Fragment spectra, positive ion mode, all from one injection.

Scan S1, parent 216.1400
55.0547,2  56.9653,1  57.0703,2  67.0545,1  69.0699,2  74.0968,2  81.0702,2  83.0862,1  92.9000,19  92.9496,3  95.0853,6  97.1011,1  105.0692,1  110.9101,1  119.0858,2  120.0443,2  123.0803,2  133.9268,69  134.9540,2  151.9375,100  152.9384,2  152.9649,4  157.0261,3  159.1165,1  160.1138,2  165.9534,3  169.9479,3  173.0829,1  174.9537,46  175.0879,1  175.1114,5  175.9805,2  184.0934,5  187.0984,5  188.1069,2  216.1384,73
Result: Unknown. tR 5.2 min.

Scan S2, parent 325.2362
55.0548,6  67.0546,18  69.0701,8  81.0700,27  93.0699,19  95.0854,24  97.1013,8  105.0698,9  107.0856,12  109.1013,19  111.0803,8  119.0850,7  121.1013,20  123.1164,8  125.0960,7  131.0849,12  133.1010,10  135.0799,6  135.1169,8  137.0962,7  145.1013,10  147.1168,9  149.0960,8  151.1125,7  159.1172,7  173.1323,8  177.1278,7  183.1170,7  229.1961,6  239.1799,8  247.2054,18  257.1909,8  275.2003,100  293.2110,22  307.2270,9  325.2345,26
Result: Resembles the [M+H-H2O]+ spectrum of FA 18:2;O3 (m/z 311.2217); the precursor differs by +CH2. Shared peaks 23, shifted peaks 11. Ion formula C19H33O4+. Most simply one more CH2 (methylated form or homolog), position undetermined. The link is tentative. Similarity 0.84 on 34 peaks. tR 5.2 min.
Annotated peaks: 325.2345: C19H33O4+ (precursor); 307.2270: C19H31O3+; 293.2110: C18H29O3+; 275.2003: C18H27O2+; 257.1909: C18H25O+; 239.1799: C18H23+; 177.1278: C12H17O+; 173.1323: C13H17+; 159.1172: C12H15+; 151.1125: C10H15O+; 149.0960: C10H13O+; 147.1168: C11H15+; 145.1013: C11H13+; 137.0962: C9H13O+; 135.1169: C10H15+; 135.0799: C9H11O+; 133.1010: C10H13+; 131.0849: C10H11+; 125.0960: C8H13O+; 123.1164: C9H15+; 121.1013: C9H13+; 119.0850: C9H11+; 111.0803: C7H11O+; 109.1013: C8H13+; 107.0856: C8H11+; 105.0698: C8H9+; 97.1013: C7H13+; 95.0854: C7H11+; 93.0699: C7H9+; 81.0700: C6H9+; 69.0701: C5H9+; 67.0546: C5H7+; 55.0548: C4H7+

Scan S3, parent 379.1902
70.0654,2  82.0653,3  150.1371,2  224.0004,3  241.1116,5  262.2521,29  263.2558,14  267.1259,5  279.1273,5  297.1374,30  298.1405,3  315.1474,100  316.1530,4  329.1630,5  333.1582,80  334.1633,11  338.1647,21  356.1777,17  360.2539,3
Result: No annotation. tR 5.3 min.

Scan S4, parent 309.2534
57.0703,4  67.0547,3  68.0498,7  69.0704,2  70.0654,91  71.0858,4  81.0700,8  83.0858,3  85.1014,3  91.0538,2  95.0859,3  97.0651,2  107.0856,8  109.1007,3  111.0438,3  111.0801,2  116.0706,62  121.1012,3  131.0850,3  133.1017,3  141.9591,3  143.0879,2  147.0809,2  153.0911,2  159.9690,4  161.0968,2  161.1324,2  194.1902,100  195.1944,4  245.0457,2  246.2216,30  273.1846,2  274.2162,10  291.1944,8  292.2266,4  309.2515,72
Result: Unknown. tR 5.3 min.

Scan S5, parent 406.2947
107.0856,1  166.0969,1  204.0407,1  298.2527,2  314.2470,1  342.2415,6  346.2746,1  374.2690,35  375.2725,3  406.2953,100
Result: Ion C24H40NO4+, likely [M+H]+ of C24H39NO4; structure open. Class: Prenol lipids. (p = 0.99). tR 5.3 min.
Chance of each structure for C24H39NO4 [M+H]+: 14% CCN1CC2(C)CCC(OC)C34C5CC6C(OC)CC(OC)(C(CC23)C14)C5C6O; 86% none of these
Annotated peaks: 406.2953: C24H40NO4+ (precursor); 374.2690: C23H36NO3+; 342.2415: C22H32NO2+; 298.2527: C21H32N+

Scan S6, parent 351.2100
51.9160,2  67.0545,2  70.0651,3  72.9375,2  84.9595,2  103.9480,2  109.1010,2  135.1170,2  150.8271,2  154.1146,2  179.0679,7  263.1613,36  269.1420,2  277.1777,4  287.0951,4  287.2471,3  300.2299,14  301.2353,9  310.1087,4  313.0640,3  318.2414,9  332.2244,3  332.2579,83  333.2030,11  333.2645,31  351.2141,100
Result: Not annotated. tR 5.3 min.

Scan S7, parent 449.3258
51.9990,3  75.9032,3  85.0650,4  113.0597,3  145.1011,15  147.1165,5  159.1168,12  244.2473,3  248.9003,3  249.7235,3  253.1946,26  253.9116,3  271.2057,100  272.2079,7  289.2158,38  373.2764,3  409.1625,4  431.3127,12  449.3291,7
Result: Ion C27H45O5+, likely [M+H]+ of C27H44O5; structure open. (p = 0.98). tR 5.3 min.
Chance of each structure for C27H44O5 [M+H]+: 7% Asperagenin, CC1C2C(CC3C4CC(O)C5CC(O)CCC5(C)C4CCC32C)OC12CCC(C)(O)CO2; 3% CC1C2C(CC3C4CCC5CC(O)CC(O)C5(C)C4CCC32C)OC12CCC(C)(O)CO2; 90% none of these
Annotated peaks: 449.3291: C27H45O5+ (precursor); 289.2158: C19H29O2+; 271.2057: C19H27O+; 159.1168: C12H15+; 147.1165: C11H15+; 145.1011: C11H13+

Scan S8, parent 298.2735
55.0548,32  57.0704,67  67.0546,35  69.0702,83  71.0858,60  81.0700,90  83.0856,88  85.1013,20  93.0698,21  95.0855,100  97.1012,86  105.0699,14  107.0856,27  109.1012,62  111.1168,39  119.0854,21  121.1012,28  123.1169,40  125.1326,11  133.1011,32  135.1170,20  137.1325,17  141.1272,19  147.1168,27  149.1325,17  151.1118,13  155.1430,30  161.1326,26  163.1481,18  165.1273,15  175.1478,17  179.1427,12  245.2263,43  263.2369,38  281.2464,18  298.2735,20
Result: Ion formula C18H36NO2+; adduct and structure open. (p = 1.00). tR 5.3 min.
Annotated peaks: 298.2735: C18H36NO2+ (precursor); 281.2464: C18H33O2+; 263.2369: C18H31O+; 245.2263: C18H29+; 163.1481: C12H19+; 161.1326: C12H17+; 155.1430: C10H19O+; 151.1118: C10H15O+; 149.1325: C11H17+; 147.1168: C11H15+; 141.1272: C9H17O+; 137.1325: C10H17+; 135.1170: C10H15+; 133.1011: C10H13+; 125.1326: C9H17+; 123.1169: C9H15+; 121.1012: C9H13+; 119.0854: C9H11+; 111.1168: C8H15+; 109.1012: C8H13+; 107.0856: C8H11+; 105.0699: C8H9+; 97.1012: C7H13+; 95.0855: C7H11+; 93.0698: C7H9+; 85.1013: C6H13+; 83.0856: C6H11+; 81.0700: C6H9+; 71.0858: C5H11+; 69.0702: C5H9+; 67.0546: C5H7+; 57.0704: C4H9+; 55.0548: C4H7+

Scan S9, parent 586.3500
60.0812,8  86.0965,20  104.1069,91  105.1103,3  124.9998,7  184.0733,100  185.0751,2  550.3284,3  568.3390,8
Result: Lipid PC 22:4 (C30H52NO8P, [M+H]+); chains and positions are not fixed. (p = 0.96). tR 5.3 min.
Annotated peaks: 568.3390: C30H51NO7P+; 184.0733: C5H15NO4P+; 124.9998: C2H6O4P+; 104.1069: C5H14NO+; 86.0965: C5H12N+; 60.0812: C3H10N+

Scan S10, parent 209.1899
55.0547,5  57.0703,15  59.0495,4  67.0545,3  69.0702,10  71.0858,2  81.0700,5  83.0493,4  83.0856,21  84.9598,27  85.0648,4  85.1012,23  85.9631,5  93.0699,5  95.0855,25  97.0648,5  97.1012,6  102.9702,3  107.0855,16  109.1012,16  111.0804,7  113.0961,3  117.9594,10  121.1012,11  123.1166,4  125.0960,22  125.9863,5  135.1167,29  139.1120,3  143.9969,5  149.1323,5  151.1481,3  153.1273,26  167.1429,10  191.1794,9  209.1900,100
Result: Ion formula C14H25O+; adduct and structure open. (p = 1.00). tR 5.3 min.
Annotated peaks: 209.1900: C14H25O+ (precursor); 191.1794: C14H23+; 167.1429: C11H19O+; 153.1273: C10H17O+; 151.1481: C11H19+; 149.1323: C11H17+; 139.1120: C9H15O+; 135.1167: C10H15+; 125.0960: C8H13O+; 123.1166: C9H15+; 121.1012: C9H13+; 113.0961: C7H13O+; 111.0804: C7H11O+; 109.1012: C8H13+; 107.0855: C8H11+; 97.1012: C7H13+; 97.0648: C6H9O+; 95.0855: C7H11+; 93.0699: C7H9+; 85.1012: C6H13+; 85.0648: C5H9O+; 83.0856: C6H11+; 83.0493: C5H7O+; 81.0700: C6H9+; 71.0858: C5H11+; 69.0702: C5H9+; 67.0545: C5H7+; 59.0495: C3H7O+; 57.0703: C4H9+; 55.0547: C4H7+

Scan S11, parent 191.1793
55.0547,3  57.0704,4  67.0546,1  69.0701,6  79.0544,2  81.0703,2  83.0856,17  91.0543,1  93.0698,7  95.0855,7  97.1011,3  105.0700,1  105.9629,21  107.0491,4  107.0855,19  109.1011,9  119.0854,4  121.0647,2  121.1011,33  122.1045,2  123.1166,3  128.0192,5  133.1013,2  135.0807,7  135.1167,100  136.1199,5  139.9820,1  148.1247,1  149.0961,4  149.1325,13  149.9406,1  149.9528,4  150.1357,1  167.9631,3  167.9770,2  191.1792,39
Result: Ion formula C14H23+; adduct and structure open. (p = 1.00). tR 5.3 min.
Annotated peaks: 191.1792: C14H23+ (precursor); 149.1325: C11H17+; 135.1167: C10H15+; 121.1011: C9H13+; 119.0854: C9H11+; 109.1011: C8H13+; 107.0855: C8H11+; 95.0855: C7H11+; 93.0698: C7H9+; 83.0856: C6H11+; 69.0701: C5H9+

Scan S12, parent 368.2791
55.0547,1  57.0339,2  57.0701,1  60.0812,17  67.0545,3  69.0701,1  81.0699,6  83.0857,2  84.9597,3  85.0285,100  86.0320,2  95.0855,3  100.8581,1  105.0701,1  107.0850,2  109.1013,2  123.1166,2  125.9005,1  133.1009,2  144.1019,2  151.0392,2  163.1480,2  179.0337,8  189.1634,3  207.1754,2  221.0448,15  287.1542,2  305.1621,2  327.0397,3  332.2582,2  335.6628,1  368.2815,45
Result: Ion formula C21H38NO4+; adduct and structure open. Class: Fatty Acyls. (p = 1.00). tR 5.3 min.
Annotated peaks: 368.2815: C21H38NO4+ (precursor); 85.0285: C4H5O2+; 81.0699: C6H9+; 60.0812: C3H10N+

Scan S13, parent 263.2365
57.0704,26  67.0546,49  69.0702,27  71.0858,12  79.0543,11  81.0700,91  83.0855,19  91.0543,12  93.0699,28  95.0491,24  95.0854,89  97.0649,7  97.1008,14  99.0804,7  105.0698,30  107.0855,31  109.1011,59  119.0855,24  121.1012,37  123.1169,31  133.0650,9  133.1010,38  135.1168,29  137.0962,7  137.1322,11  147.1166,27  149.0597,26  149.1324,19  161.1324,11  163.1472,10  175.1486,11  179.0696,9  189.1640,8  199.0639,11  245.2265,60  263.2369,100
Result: Ion formula C18H31O+; adduct and structure open. Class: Fatty Acyls. (p = 1.00). tR 5.3 min.
Annotated peaks: 263.2369: C18H31O+ (precursor); 245.2265: C18H29+; 189.1640: C14H21+; 175.1486: C13H19+; 163.1472: C12H19+; 161.1324: C12H17+; 149.1324: C11H17+; 147.1166: C11H15+; 137.1322: C10H17+; 137.0962: C9H13O+; 135.1168: C10H15+; 133.1010: C10H13+; 123.1169: C9H15+; 121.1012: C9H13+; 119.0855: C9H11+; 109.1011: C8H13+; 107.0855: C8H11+; 105.0698: C8H9+; 99.0804: C6H11O+; 97.1008: C7H13+; 97.0649: C6H9O+; 95.0854: C7H11+; 95.0491: C6H7O+; 93.0699: C7H9+; 91.0543: C7H7+; 83.0855: C6H11+; 81.0700: C6H9+; 79.0543: C6H7+; 71.0858: C5H11+; 69.0702: C5H9+; 67.0546: C5H7+; 57.0704: C4H9+

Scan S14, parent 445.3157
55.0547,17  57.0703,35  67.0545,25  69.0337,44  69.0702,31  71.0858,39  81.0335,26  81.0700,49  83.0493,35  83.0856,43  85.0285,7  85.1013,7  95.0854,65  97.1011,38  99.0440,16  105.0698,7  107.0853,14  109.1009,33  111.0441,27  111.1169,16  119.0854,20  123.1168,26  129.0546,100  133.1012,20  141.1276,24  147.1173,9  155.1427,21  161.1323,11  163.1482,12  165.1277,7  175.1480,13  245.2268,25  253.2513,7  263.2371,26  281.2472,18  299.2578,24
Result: Ion formula C24H45O7+; adduct and structure open. (p = 0.91). tR 5.4 min.
Annotated peaks: 299.2578: C18H35O3+; 281.2472: C18H33O2+; 263.2371: C18H31O+; 175.1480: C13H19+; 165.1277: C11H17O+; 163.1482: C12H19+; 161.1323: C12H17+; 155.1427: C10H19O+; 147.1173: C11H15+; 141.1276: C9H17O+; 133.1012: C10H13+; 129.0546: C6H9O3+; 123.1168: C9H15+; 119.0854: C9H11+; 111.1169: C8H15+; 111.0441: C6H7O2+; 109.1009: C8H13+; 107.0853: C8H11+; 105.0698: C8H9+; 99.0440: C5H7O2+; 97.1011: C7H13+; 95.0854: C7H11+; 85.1013: C6H13+; 85.0285: C4H5O2+; 83.0856: C6H11+; 83.0493: C5H7O+; 81.0700: C6H9+; 81.0335: C5H5O+; 71.0858: C5H11+; 69.0702: C5H9+; 69.0337: C4H5O+; 67.0545: C5H7+; 57.0703: C4H9+; 55.0547: C4H7+

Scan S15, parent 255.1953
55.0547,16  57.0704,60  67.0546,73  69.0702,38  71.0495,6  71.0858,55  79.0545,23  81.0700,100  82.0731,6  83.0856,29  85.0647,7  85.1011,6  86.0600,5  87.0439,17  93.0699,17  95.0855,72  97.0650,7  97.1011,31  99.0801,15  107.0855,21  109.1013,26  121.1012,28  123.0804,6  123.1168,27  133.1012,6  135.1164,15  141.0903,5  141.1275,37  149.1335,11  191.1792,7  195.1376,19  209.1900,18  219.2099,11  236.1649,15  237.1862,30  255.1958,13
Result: Level 3: related to the [M+H-H2O]+ ion of 8-hydroxy-8-(3-octyloxiran-2-yl)octanoic acid, CCCCCCCCC1OC1C(O)CCCCCCC(=O)O, with -C3H6 (-42.0470 Da). (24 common, 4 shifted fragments) That gives C15H27O3+. The formula is firmer than the structure. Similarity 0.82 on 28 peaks. tR 5.4 min.
Annotated peaks: 255.1958: C15H27O3+ (precursor); 209.1900: C14H25O+; 191.1792: C14H23+; 141.1275: C9H17O+; 141.0903: C8H13O2+; 135.1164: C10H15+; 123.1168: C9H15+; 123.0804: C8H11O+; 121.1012: C9H13+; 109.1013: C8H13+; 107.0855: C8H11+; 99.0801: C6H11O+; 97.1011: C7H13+; 97.0650: C6H9O+; 95.0855: C7H11+; 93.0699: C7H9+; 85.1011: C6H13+; 85.0647: C5H9O+; 83.0856: C6H11+; 81.0700: C6H9+; 79.0545: C6H7+; 71.0858: C5H11+; 69.0702: C5H9+; 67.0546: C5H7+; 57.0704: C4H9+; 55.0547: C4H7+

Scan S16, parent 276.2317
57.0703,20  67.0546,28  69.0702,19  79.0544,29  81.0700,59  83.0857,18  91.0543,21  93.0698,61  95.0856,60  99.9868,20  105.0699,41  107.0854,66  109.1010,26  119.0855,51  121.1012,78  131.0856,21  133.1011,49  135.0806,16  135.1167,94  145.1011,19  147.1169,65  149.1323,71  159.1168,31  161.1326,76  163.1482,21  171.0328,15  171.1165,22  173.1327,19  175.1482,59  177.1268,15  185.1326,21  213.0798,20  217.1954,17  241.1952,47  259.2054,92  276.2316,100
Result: Ion formula C18H30NO+; adduct and structure open. (p = 0.97). tR 5.4 min.
Annotated peaks: 276.2316: C18H30NO+ (precursor); 259.2054: C18H27O+; 241.1952: C18H25+; 217.1954: C16H25+; 177.1268: C12H17O+; 175.1482: C13H19+; 173.1327: C13H17+; 163.1482: C12H19+; 161.1326: C12H17+; 159.1168: C12H15+; 149.1323: C11H17+; 147.1169: C11H15+; 145.1011: C11H13+; 135.1167: C10H15+; 135.0806: C9H11O+; 133.1011: C10H13+; 131.0856: C10H11+; 121.1012: C9H13+; 119.0855: C9H11+; 109.1010: C8H13+; 107.0854: C8H11+; 105.0699: C8H9+; 95.0856: C7H11+; 93.0698: C7H9+; 91.0543: C7H7+; 83.0857: C6H11+; 81.0700: C6H9+; 79.0544: C6H7+; 69.0702: C5H9+; 67.0546: C5H7+; 57.0703: C4H9+

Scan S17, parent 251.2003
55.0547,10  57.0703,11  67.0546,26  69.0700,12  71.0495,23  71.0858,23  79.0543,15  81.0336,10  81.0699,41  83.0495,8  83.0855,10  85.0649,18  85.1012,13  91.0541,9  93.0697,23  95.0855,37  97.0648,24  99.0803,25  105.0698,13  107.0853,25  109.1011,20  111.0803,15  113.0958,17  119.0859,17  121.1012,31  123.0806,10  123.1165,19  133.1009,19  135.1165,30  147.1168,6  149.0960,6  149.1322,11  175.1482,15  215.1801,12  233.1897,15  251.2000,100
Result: Ion C16H27O2+, likely [M+H]+ of C16H26O2; structure open. (p = 0.82). tR 5.5 min.
Annotated peaks: 251.2000: C16H27O2+ (precursor); 233.1897: C16H25O+; 215.1801: C16H23+; 175.1482: C13H19+; 149.1322: C11H17+; 149.0960: C10H13O+; 147.1168: C11H15+; 135.1165: C10H15+; 133.1009: C10H13+; 123.1165: C9H15+; 123.0806: C8H11O+; 121.1012: C9H13+; 119.0859: C9H11+; 113.0958: C7H13O+; 111.0803: C7H11O+; 109.1011: C8H13+; 107.0853: C8H11+; 105.0698: C8H9+; 99.0803: C6H11O+; 97.0648: C6H9O+; 95.0855: C7H11+; 93.0697: C7H9+; 91.0541: C7H7+; 85.1012: C6H13+; 85.0649: C5H9O+; 83.0855: C6H11+; 83.0495: C5H7O+; 81.0699: C6H9+; 81.0336: C5H5O+; 79.0543: C6H7+; 71.0858: C5H11+; 71.0495: C4H7O+; 69.0700: C5H9+; 67.0546: C5H7+; 57.0703: C4H9+; 55.0547: C4H7+

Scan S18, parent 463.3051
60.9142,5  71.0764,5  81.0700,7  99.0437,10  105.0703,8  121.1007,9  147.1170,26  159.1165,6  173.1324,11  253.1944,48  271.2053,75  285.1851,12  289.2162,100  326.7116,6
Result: Ion C27H43O6+, likely [M+H]+ of C27H42O6; structure open. (p = 0.95). tR 5.5 min.
Annotated peaks: 289.2162: C19H29O2+; 285.1851: C19H25O2+; 271.2053: C19H27O+; 253.1944: C19H25+; 173.1324: C13H17+; 159.1165: C12H15+; 147.1170: C11H15+; 121.1007: C9H13+; 105.0703: C8H9+; 99.0437: C5H7O2+; 81.0700: C6H9+

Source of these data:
Species: Mus musculus
Mass spectrometer: Q Exactive
Sample metadata: health: healthy; strain: C57BL/6N; treatment: control (no sleep deprivation); material: serum; method: C18 reverse phase, positive mode, Q Exactive; extract: methanol-water (4:1)
Study: ONR Primary - plasma
MassIVE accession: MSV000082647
